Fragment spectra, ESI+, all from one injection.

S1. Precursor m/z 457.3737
70.0654:18[C4H8N+] 112.0869:9[C5H10N3+] 115.0866:9[C5H11N2O+] 116.0706:10[C5H10NO2+] 158.0924:31[C6H12N3O2+] 175.1187:16[C6H15N4O2+] 380.3151:7[C23H42NO3+] 422.3387:9[C24H44N3O3+] 439.3644:4[C24H47N4O3+] 457.3741:100[C24H49N4O4+ (precursor)]
Which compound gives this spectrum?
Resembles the [M+H]+ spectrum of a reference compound (CC(CCC(=O)NC(CCCN=C(N)N)C(=O)O)C1CCC2C3CCC4CC(O)CCC4(C)C3CCC12C, m/z 533.4061); the precursor differs by -C6H4. So [M+H]+ of C24H48N4O4. The link is tentative. Observed at 5.4 min.

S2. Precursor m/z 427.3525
71.0857:4[C5H11+] 81.0700:5[C6H9+] 84.0808:100[C5H10N+] 101.1073:4[C5H13N2+] 129.1021:71[C6H13N2O+] 130.0862:43[C6H12NO2+] 147.1126:27[C6H15N2O2+] 159.1167:5 223.1305:4 427.3527:81[C24H47N2O4+ (precursor)]
What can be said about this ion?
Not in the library, but it fragments like FA 16:1 amide of lysine offset by +44.0262 = +C2H4O. Ion C24H47N2O4+, neutral C24H46N2O4. Observed at 5.4 min.

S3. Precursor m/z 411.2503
54.9044:6 95.0853:7[C7H11+] 99.0700:6 133.0648:12[C9H9O+] 159.1165:6[C12H15+] 201.1641:7[C15H21+] 250.8814:6 253.1946:8[C19H25+] 387.0838:7 411.2491:100[C24H36NaO4+ (precursor)]
Best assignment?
Ion formula C24H36NaO4+; adduct and structure open. Another ion of the same compound would help confirm this. Observed at 5.6 min.

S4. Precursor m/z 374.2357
72.0446:38[C3H6NO+] 74.0601:11[C3H8NO+] 76.0395:9[C2H6NO2+] 81.0700:16[C6H9+] 88.0393:22[C3H6NO2+] 95.0854:17[C7H11+] 118.0498:100[C4H8NO3+] 193.1948:13[C14H25+] 338.2686:9 356.2692:21
What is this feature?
Formula C19H35NO4S ([M+H]+), rings plus double bonds: 3. No structure assigned. Observed at 5.6 min.

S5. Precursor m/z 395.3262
70.0653:35[C4H8N+] 81.0702:3 85.0285:4[C4H5O2+] 115.0865:100[C5H11N2O+] 116.0705:15[C5H10NO2+] 133.0972:4 359.3054:5[C23H39N2O+] 377.3175:7 378.3000:7[C23H40NO3+] 395.3317:10
Which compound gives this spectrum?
Likely formula C23H42N2O3 ([M+H]+, ion C23H43N2O3+). Class: Carboxylic acids and derivatives. Observed at 5.8 min.

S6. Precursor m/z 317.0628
57.0339:9[C3H5O+] 81.0337:11[C5H5O+] 85.0284:8[C4H5O2+] 98.9841:100[H4O4P+] 109.0283:45[C6H5O2+] 127.0388:17[C6H7O3+] 171.0052:9[C3H8O6P+] 173.0207:20[C3H10O6P+] 207.0052:27[C6H8O6P+] 243.0262:8[C6H12O8P+]
Annotation?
Ion formula C9H18O10P+; adduct and structure open. Observed at 5.8 min.

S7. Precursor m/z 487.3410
81.0701:47[C6H9+] 95.0854:83[C7H11+] 107.0853:51[C8H11+] 109.1012:100[C8H13+] 119.0852:57[C9H11+] 147.1170:45[C11H15+] 175.1469:45 203.1798:51[C15H23+] 217.1957:44[C16H25+] 487.3465:47[C30H47O5+ (precursor)]
What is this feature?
Ion formula C30H47O5+; adduct and structure open. Observed at 5.8 min.

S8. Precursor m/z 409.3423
67.0546:3[C5H7+] 81.0701:4[C6H9+] 84.0808:100[C5H10N+] 95.0854:4[C7H11+] 101.1072:3[C5H13N2+] 129.1021:69[C6H13N2O+] 130.0862:44[C6H12NO2+] 147.1126:28[C6H15N2O2+] 391.3322:3[C24H43N2O2+] 409.3423:59[C24H45N2O3+ (precursor)]
Identity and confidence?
FA 18:2 amide of lysine, C24H44N2O3, [M+H]+ (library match). Belongs to N-acyl amide. Observed at 5.9 min.

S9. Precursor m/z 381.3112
67.0545:15[C5H7+] 81.0698:26[C6H9+] 88.0391:15[C3H6NO2+] 95.0856:23[C7H11+] 109.1009:13[C8H13+] 119.0813:55[C4H11N2O2+] 263.2358:18[C18H31O+] 350.2686:100[C21H36NO3+] 364.2830:47 381.3112:74[C22H41N2O3+ (precursor)]
Identity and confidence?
Likely formula C22H40N2O3 ([M+H]+, ion C22H41N2O3+). Observed at 5.9 min.

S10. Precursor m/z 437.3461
70.0654:23[C4H8N+] 81.0699:6[C6H9+] 112.0868:13[C5H10N3+] 115.0865:11[C5H11N2O+] 116.0705:21[C5H10NO2+] 158.0924:39[C6H12N3O2+] 175.1188:23[C6H15N4O2+] 378.3000:10[C23H40NO3+] 420.3219:8[C24H42N3O3+] 437.3480:100[C24H45N4O3+ (precursor)]
Best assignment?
Likely formula C24H44N4O3 ([M+H]+, ion C24H45N4O3+). Class: Carboxylic acids and derivatives. Observed at 5.9 min.

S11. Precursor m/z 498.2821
57.0340:5[C3H5O+] 57.0703:19[C4H9+] 71.0857:15[C5H11+] 81.0700:5[C6H9+] 83.0855:7[C6H11+] 85.1012:7[C6H13+] 88.0396:5[C3H6NO2+] 95.0854:8[C7H11+] 109.1014:5[C8H13+] 313.2733:100[C19H37O3+]
What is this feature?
Ion formula C22H45NO9P+; adduct and structure open. Class: Glycerophospholipids. Observed at 6.0 min.

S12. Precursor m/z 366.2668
67.0544:9[C5H7+] 81.0700:17[C6H9+] 83.0855:10[C6H11+] 95.0854:22[C7H11+] 105.9953:8[C2H4NO2S+] 109.1010:13[C8H13+] 123.1165:8[C9H15+] 124.0061:72[C2H6NO3S+] 266.2842:17[C18H36N+] 348.2562:100[C18H38NO3S+]
What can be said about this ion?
Likely formula C18H39NO4S ([M+H]+, ion C18H40NO4S+). Class: Organic sulfonic acids and derivatives. Observed at 6.1 min.
Candidates for C18H39NO4S [M+H]+, with the chance of each: 2-amino-3-hydroxy-octadecane-1-sulfonate, CCCCCCCCCCCCCCCC(O)C(N)CS(=O)(=O)O, p=0.49; other, p=0.51

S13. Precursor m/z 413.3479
60.0559:5 70.0653:22[C4H8N+] 112.0868:13[C5H10N3+] 115.0864:9[C5H11N2O+] 116.0704:19[C5H10NO2+] 158.0922:39[C6H12N3O2+] 175.1187:23[C6H15N4O2+] 354.2984:11 396.3212:12[C22H42N3O3+] 413.3476:100[C22H45N4O3+ (precursor)]
What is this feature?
[M+H]+ of C16:0 N-Acyl Arginine (C22H44N4O3); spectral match. CCCCCCCCCCCCCCCC(=O)NC(CCCNC(=N)N)C(=O)O Branching and double-bond position are not determined by this spectrum. Observed at 6.2 min.

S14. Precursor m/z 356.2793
57.0703:37[C4H9+] 71.0858:34[C5H11+] 76.0395:100[C2H6NO2+] 81.0700:44[C6H9+] 83.0856:26[C6H11+] 95.0855:24[C7H11+] 97.1010:28[C7H13+] 141.1272:43[C9H17O+] 299.2576:69[C18H35O3+] 356.2791:27[C20H38NO4+ (precursor)]
Best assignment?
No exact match. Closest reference: FA 18:1 amide of glycine ([M+H]+ 340.2846), shifted by +15.9949 (+O). Likely C20H37NO4, observed as [M+H]+. Treat the relationship as a lead only. Observed at 6.4 min.

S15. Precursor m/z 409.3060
81.0698:7[C6H9+] 83.0606:18[C4H7N2+] 84.0444:25[C4H6NO+] 95.0854:10[C7H11+] 101.0710:11[C4H9N2O+] 121.1010:5[C9H13+] 129.0658:40[C5H9N2O2+] 130.0497:100[C5H8NO3+] 147.0762:41[C5H11N2O3+] 263.2364:5[C18H31O+]
What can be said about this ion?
Likely formula C23H40N2O4 ([M+H]+, ion C23H41N2O4+). Class: Carboxylic acids and derivatives. Observed at 6.5 min.

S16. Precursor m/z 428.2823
56.0499:29[C3H6N+] 74.0238:45[C2H4NO2+] 75.0265:27[C3H7S+] 81.0700:7[C6H9+] 85.0283:5[C4H5O2+] 102.0548:7[C4H8NO2+] 149.0269:17[C5H9O3S+] 166.0531:100[C5H12NO3S+] 318.2772:8 364.2843:76[C22H38NO3+]
Annotation?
Likely formula C23H41NO4S ([M+H]+, ion C23H42NO4S+). Class: Carboxylic acids and derivatives. Observed at 6.5 min.

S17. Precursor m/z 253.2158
57.0703:22[C4H9+] 67.0545:34[C5H7+] 69.0701:35[C5H9+] 81.0700:100[C6H9+] 95.0854:97[C7H11+] 109.1011:65[C8H13+] 123.1166:35[C9H15+] 207.2106:23[C15H27+] 217.1946:28[C16H25+] 235.2056:22[C16H27O+]
What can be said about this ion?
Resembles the [M+H-2H2O]+ spectrum of 8-hydroxy-8-(3-octyloxiran-2-yl)octanoic acid (CCCCCCCCC1OC1C(O)CCCCCCC(=O)O, m/z 279.2319); the precursor differs by -C2H2. Ion formula C16H29O2+. The link is tentative. Observed at 6.6 min.

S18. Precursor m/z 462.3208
81.0700:5[C6H9+] 83.0854:4[C6H11+] 95.0854:4[C7H11+] 123.0438:5[C7H7O2+] 136.0755:100[C8H10NO+] 147.0442:6[C9H7O2+] 153.8044:4 165.0546:37[C9H9O3+] 182.0811:76[C9H12NO3+] 416.3160:21[C26H42NO3+]
Best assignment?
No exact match. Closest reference: Tyr-C15:0, CCCCCCCCCCCCCCC(=O)NC(Cc1ccc(O)cc1)C(=O)O ([M+H]+ 406.2952), shifted by +56.0262 (+C3H4O). That gives C27H43NO5 ([M+H]+). Observed at 6.6 min.

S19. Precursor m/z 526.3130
57.0704:20[C4H9+] 69.0703:7[C5H9+] 71.0857:18[C5H11+] 85.1011:9[C6H13+] 88.0395:8[C3H6NO2+] 95.0855:12[C7H11+] 97.1011:8[C7H13+] 109.1014:6[C8H13+] 341.3045:100[C21H41O3+] 511.7163:8
Best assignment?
Ion formula C24H49NO9P+; adduct and structure open. Class: Glycerophospholipids. Observed at 6.6 min.

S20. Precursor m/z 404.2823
56.0500:40[C3H6N+] 74.0239:44[C2H4NO2+] 75.0265:28[C3H7S+] 102.0548:7[C4H8NO2+] 131.0160:5[C5H7O2S+] 149.0264:15[C5H9O3S+] 166.0532:100[C5H12NO3S+] 294.2778:19 306.2774:6 340.2842:99[C20H38NO3+]
Which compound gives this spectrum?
Likely formula C21H41NO4S ([M+H]+, ion C21H42NO4S+). Class: Carboxylic acids and derivatives. Observed at 6.8 min.
Candidates for C21H41NO4S [M+H]+, with the chance of each: 2-(hexadecanoylamino)-4-methylsulfinylbutanoic acid, CCCCCCCCCCCCCCCC(=O)NC(CCS(C)=O)C(=O)O (in silico), p=0.16; other, p=0.84

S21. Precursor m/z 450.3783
55.0547:11[C4H7+] 60.0812:3 67.0546:3 73.0650:100[C4H9O+] 81.0700:3 85.0284:10[C4H5O2+] 95.0856:4 145.1222:12[C8H17O2+]
Annotation?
Likely formula C24H48O6 ([M+NH4]+, ion C24H52NO6+). Observed at 6.8 min.
Candidates for C24H48O6 [M+NH4]+, with the chance of each: 1,6,11,16,21,26-hexaoxacyclotriacontane, C1CCOCCCCOCCCCOCCCCOCCCCOCCCCOC1, p=0.48; other, p=0.52

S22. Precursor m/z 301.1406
57.0339:9[C3H5O+] 62.9512:6 75.0442:11[C3H7O2+] 293.7702:6 301.1406:100[C16H22NaO4+ (precursor)]
Identity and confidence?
Ion formula C16H22NaO4+; adduct and structure open. Observed at 6.8 min.
Candidates for C16H22O4 [M+Na]+, with the chance of each: Penicitrinol D, COC1(C)CC2OC(C)C(C)c3c(C)c(O)cc(c32)O1, p=0.12; other, p=0.88

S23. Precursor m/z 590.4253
57.0703:16[C4H9+] 71.0858:30[C5H11+] 85.1012:22[C6H13+] 89.0597:100 121.0647:20[C8H9O+] 133.0858:65 165.0909:17[C10H13O2+] 177.1120:16 247.2055:21[C17H27O+] 291.2319:31[C19H31O2+]
Annotation?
Likely formula C31H56O9 ([M+NH4]+, ion C31H60NO9+). Class: Phenol ethers. Observed at 6.9 min.
Candidates for C31H56O9 [M+NH4]+, with the chance of each: CCCCCCCCCc1ccc(OCCOCCOCCOCCOCCOCCOCCOCCO)cc1, p=0.42; CCCCCCC(C)(C)c1ccc(OCCOCCOCCOCCOCCOCCOCCOCCO)cc1, p=0.07; CCC(C)CCC(CC)c1ccc(OCCOCCOCCOCCOCCOCCOCCOCCO)cc1, p=0.03; other, p=0.48

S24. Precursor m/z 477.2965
57.0703:29[C4H9+] 71.0858:28[C5H11+] 85.1012:18[C6H13+] 95.0854:25[C7H11+] 98.9842:37 136.9996:81 155.0103:100 193.0260:18 341.3051:63[C21H41O3+] 477.2978:52[C22H47NaO7P+ (precursor)]
What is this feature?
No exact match. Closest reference: LPA 18:0 ([M+Na]+ 461.2639), shifted by +16.0313 (+CH4). Ion C22H47NaO7P+, neutral C22H47O7P. The link is tentative. Observed at 7.2 min.

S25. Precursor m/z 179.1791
67.0545:63[C5H7+] 81.0699:100[C6H9+] 93.0698:17[C7H9+] 95.0854:79[C7H11+] 105.0697:18 109.1011:26[C8H13+] 119.0854:27 133.1010:20 135.1166:23[C10H15+] 161.1323:69
Identity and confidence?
Ion formula C13H23+; adduct and structure open. Observed at 7.2 min.

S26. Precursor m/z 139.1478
55.0547:81[C4H7+] 57.0703:18[C4H9+] 69.0701:72[C5H9+] 74.0966:8 81.0700:18[C6H9+] 83.0856:100[C6H11+] 93.0698:16 95.0854:18[C7H11+] 97.1011:19[C7H13+] 121.1010:13
Identity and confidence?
Ion formula C10H19+; adduct and structure open. Observed at 7.2 min.

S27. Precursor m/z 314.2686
57.0703:18[C4H9+] 67.0546:4[C5H7+] 71.0858:16[C5H11+] 76.0395:100[C2H6NO2+] 81.0698:7[C6H9+] 83.0856:8[C6H11+] 85.1011:10[C6H13+] 95.0854:14[C7H11+] 109.1013:5[C8H13+] 239.2368:4
What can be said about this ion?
[M+H]+ of N-palmitoylglycine (C18H35NO3); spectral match. CCCCCCCCCCCCCCCC(=O)NCC(=O)O Branching and double-bond position are not determined by this spectrum. Class: Organic acids and derivatives / Carboxylic acids and derivatives. Observed at 7.4 min.

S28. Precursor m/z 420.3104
57.0703:3[C4H9+] 71.0857:3[C5H11+] 95.0853:3[C7H11+] 119.0490:6[C8H7O+] 123.0438:7[C7H7O2+] 136.0756:100[C8H10NO+] 147.0442:5[C9H7O2+] 165.0545:61[C9H9O3+] 182.0810:83[C9H12NO3+]
What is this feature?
C25H41NO4, seen as [M+H]+. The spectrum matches Tyr-C16:0, CCCCCCCCCCCCCCCC(=O)NC(Cc1ccc(O)cc1)C(=O)O (MSI level 2). The spectrum does not place double bonds or branches. (Carboxylic acids and derivatives). Observed at 7.4 min.

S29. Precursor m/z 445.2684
97.0256:1 109.1016:1 136.0753:1 148.9973:11[C2H7NaO4P+] 165.0910:2[C10H13O2+] 176.9922:1[C3H7NaO5P+] 205.0235:17[C5H11NaO5P+] 337.2711:11[C19H38NaO3+] 399.2268:3[C19H37NaO5P+] 445.2685:100[C21H43NaO6P+ (precursor)]
What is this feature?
Likely formula C21H43O6P ([M+Na]+, ion C21H43NaO6P+). Observed at 7.5 min.
Candidates for C21H43O6P [M+Na]+, with the chance of each: CCCCCCCCCCCCCCCC1OCC(COP(=O)(O)OCC)O1 (in silico), p=0.11; CCCCCCCCCCCCCCCC1OCC(COP(=O)(OC)OC)O1, p=0.09; CCCCCCCCCCCCCCC=COCC(O)COP(=O)(O)OCC (in silico), p=0.04; other, p=0.76

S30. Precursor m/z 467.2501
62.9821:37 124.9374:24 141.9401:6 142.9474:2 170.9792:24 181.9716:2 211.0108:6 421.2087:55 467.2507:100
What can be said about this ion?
No annotation. Observed at 7.9 min.

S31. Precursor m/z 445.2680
69.0699:2[C5H9+] 148.9971:12[C2H7NaO4P+] 165.0912:4[C10H13O2+] 176.9934:2 188.0705:2 189.0734:3 190.0739:2 205.0236:16[C5H11NaO5P+] 337.2711:12[C19H38NaO3+] 445.2684:100[C21H43NaO6P+ (precursor)]
Annotation?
Likely formula C21H43O6P ([M+Na]+, ion C21H43NaO6P+). Observed at 7.9 min.
Candidates for C21H43O6P [M+Na]+, with the chance of each: CCCCCCCCCCCCCCCC1OCC(COP(=O)(O)OCC)O1 (in silico), p=0.11; CCCCCCCCCCCCCCCC1OCC(COP(=O)(OC)OC)O1, p=0.09; CCCCCCCCCCCCCCC=COCC(O)COP(=O)(O)OCC (in silico), p=0.04; other, p=0.76

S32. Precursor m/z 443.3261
130.0650:5[C9H8N+] 132.0807:3[C9H10N+] 144.0807:2[C10H10N+] 146.0598:14[C9H8NO+] 159.0915:39[C10H11N2+] 170.0599:2[C11H8NO+] 187.0861:3[C11H11N2O+] 188.0704:100[C11H10NO2+] 205.0970:32[C11H13N2O2+] 397.3210:3[C26H41N2O+]
Best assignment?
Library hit: C16:0 N-Acyl Tryptophan; C27H42N2O3; [M+H]+; CCCCCCCCCCCCCCCC(=O)NC(Cc1c[nH]c2ccccc12)C(=O)O. Branching and double-bond position are not determined by this spectrum. (Carboxylic acids and derivatives). Observed at 8.0 min.

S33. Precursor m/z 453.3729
69.0702:31[C5H9+] 81.0699:25[C6H9+] 95.0855:50[C7H11+] 107.0854:31[C8H11+] 109.1010:46[C8H13+] 121.1012:40[C9H13+] 123.1167:45[C9H15+] 133.1011:28[C10H13+] 137.1322:44[C10H17+] 453.3723:100[C31H49O2+ (precursor)]
Which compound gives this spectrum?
Ion formula C31H49O2+; adduct and structure open. Observed at 8.2 min.

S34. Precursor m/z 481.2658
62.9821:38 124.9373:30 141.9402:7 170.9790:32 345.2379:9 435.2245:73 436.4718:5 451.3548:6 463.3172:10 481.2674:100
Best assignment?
No annotation. Observed at 8.3 min.

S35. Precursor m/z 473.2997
64.9778:1 97.0260:1[C3H6NaO2+] 148.9975:11[C2H7NaO4P+] 166.1297:1 200.9524:2 205.0234:17[C5H11NaO5P+] 365.3026:9[C21H42NaO3+] 427.2563:2 429.2510:1 473.3000:100[C23H47NaO6P+ (precursor)]
Which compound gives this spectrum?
Likely formula C23H47O6P ([M+Na]+, ion C23H47NaO6P+). Observed at 8.8 min.

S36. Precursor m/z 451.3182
57.0339:9[C3H5O+] 57.0703:8[C4H9+] 69.0702:9[C5H9+] 71.0858:7[C5H11+] 83.0857:11[C6H11+] 97.1012:14[C7H13+] 98.9841:48 111.1168:6[C8H15+] 155.0103:100 183.0416:73[C10H8NaO2+]
Annotation?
Ion formula C28H44NaO3+; adduct and structure open. Another ion of the same compound would help confirm this. Observed at 8.9 min.

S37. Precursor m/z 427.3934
62.9822:31 69.0703:38[C5H9+] 81.0700:39[C6H9+] 93.0698:36[C7H9+] 95.0854:85[C7H11+] 109.1012:100[C8H13+] 121.1009:44[C9H13+] 123.1165:43[C9H15+] 135.1168:34[C10H15+] 149.1328:31[C11H17+]
Annotation?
Likely formula C30H50O ([M+H]+, ion C30H51O+). Class: Prenol lipids. Observed at 9.3 min.
Candidates for C30H50O [M+H]+, with the chance of each: Friedelin, CC1C(=O)CCC2C1(C)CCC1C2(C)CCC2(C)C3CC(C)(C)CCC3(C)CCC12C, p=0.48; Germanicol, CC1(C)C=C2C3CCC4C5(C)CCC(O)C(C)(C)C5CCC4(C)C3(C)CCC2(C)CC1, p=0.08; CC1C(=O)CCC2C1(C)CCC1(C)C3(C)CCC4(C)CCC(C)(C)CC4C3CCC21C, p=0.05; CC1CC(C)(C)CC2C1CCC1(C)C3CCC4(C)C(C)C(=O)CCC4C3(C)CCC21C, p=0.03; other, p=0.36

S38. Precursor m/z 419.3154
57.0703:37[C4H9+] 71.0858:87[C5H11+] 85.1013:50[C6H13+] 149.0234:100[C8H5O3+] 153.0545:18[C8H9O3+]
What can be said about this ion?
Ion C26H43O4+; neutral C26H42O4, RDBE 6; structure open. Observed at 9.4 min.

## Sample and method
Source given for the study: environmental samples
MS platform: Q Exactive
Method: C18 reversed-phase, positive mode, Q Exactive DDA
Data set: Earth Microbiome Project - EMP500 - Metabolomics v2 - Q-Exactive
